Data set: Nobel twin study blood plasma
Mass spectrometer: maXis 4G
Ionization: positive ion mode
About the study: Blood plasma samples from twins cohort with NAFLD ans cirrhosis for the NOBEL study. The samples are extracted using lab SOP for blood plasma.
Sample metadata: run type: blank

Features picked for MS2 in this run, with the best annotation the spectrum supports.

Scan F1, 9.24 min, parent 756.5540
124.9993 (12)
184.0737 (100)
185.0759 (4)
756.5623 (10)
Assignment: [M+H]+ of PC 34:3, C42H78NO8P (rule-based lipid annotation).
Peak assignments: m/z 756.5623 precursor | m/z 184.0737 C5H15NO4P+ | m/z 124.9993 C2H6O4P+

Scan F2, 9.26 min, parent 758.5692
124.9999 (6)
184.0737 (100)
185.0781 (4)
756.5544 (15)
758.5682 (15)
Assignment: Level 3: PC 34:2 | C42H80NO8P | [M+H]+.
Peak assignments: m/z 758.5682 precursor | m/z 184.0737 C5H15NO4P+ | m/z 124.9999 C2H6O4P+

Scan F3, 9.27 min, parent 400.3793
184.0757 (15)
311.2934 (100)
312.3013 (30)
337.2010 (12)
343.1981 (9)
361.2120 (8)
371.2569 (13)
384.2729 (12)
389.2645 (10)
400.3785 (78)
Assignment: Composition C24H50NO3+; not identified further. Confidence 0.91.
Peak assignments: m/z 400.3785 precursor | m/z 311.2934 C20H39O2+
Possible structures (probability): Lauric anhydride, CCCCCCCCCCCC(=O)OC(=O)CCCCCCCCCCC as [M+NH4]+: 11% | 2-hydroxyethyl-dimethyl-(2-octadecanoyloxyethyl)azanium, CCCCCCCCCCCCCCCCCC(=O)OCC[N+](C)(C)CCO as [M]+: 4% | none of these: 85%

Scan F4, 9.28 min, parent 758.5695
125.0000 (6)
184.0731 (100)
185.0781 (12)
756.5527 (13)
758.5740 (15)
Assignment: Level 3: PC 34:2 | C42H80NO8P | [M+H]+. Only the total of carbons and double bonds is known.
Peak assignments: m/z 758.5740 precursor | m/z 184.0731 C5H15NO4P+ | m/z 125.0000 C2H6O4P+

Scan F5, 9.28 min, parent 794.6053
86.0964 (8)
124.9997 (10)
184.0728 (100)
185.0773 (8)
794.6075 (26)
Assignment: [M+H]+ of PC O-38:5, C46H84NO7P (rule-based lipid annotation).
Peak assignments: m/z 794.6075 precursor | m/z 184.0728 C5H15NO4P+ | m/z 124.9997 C2H6O4P+ | m/z 86.0964 C5H12N+

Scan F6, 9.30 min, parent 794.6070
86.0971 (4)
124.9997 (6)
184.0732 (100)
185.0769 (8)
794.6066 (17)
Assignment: Ion C46H85NO7P+, likely [M+H]+ of C46H84NO7P; structure open. Confidence 0.95.
Peak assignments: m/z 794.6066 precursor | m/z 184.0732 C5H15NO4P+ | m/z 124.9997 C2H6O4P+

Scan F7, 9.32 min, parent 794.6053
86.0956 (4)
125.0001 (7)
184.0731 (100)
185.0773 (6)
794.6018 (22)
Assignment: Lipid: PC O-38:5 (C46H84NO7P, [M+H]+).
Peak assignments: m/z 184.0731 C5H15NO4P+ | m/z 125.0001 C2H6O4P+

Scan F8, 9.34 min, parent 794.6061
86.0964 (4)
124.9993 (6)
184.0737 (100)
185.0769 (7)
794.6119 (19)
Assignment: Lipid: PC O-38:5 (C46H84NO7P, [M+H]+).
Peak assignments: m/z 794.6119 precursor | m/z 184.0737 C5H15NO4P+ | m/z 124.9993 C2H6O4P+

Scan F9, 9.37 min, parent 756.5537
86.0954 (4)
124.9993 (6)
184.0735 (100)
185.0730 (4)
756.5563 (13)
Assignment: Ion C42H79NO8P+, likely [M+H]+ of C42H78NO8P; structure open. Likely class: Glycerophospholipids. Confidence 0.98.
Peak assignments: m/z 756.5563 precursor | m/z 184.0735 C5H15NO4P+ | m/z 124.9993 C2H6O4P+

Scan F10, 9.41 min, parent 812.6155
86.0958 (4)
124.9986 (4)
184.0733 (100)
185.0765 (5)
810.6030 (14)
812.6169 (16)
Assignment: Level 3: PC 38:3 | C46H86NO8P | [M+H]+.
Peak assignments: m/z 812.6169 precursor | m/z 184.0733 C5H15NO4P+

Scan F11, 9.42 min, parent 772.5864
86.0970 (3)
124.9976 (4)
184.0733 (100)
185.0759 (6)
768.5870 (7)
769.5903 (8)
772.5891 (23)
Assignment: The ion is best explained as C43H83NO8P+.
Peak assignments: m/z 772.5891 precursor | m/z 184.0733 C5H15NO4P+

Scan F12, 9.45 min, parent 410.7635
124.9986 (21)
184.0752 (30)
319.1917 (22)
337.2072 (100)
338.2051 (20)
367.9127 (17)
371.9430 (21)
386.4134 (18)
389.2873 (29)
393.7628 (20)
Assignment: Unknown.
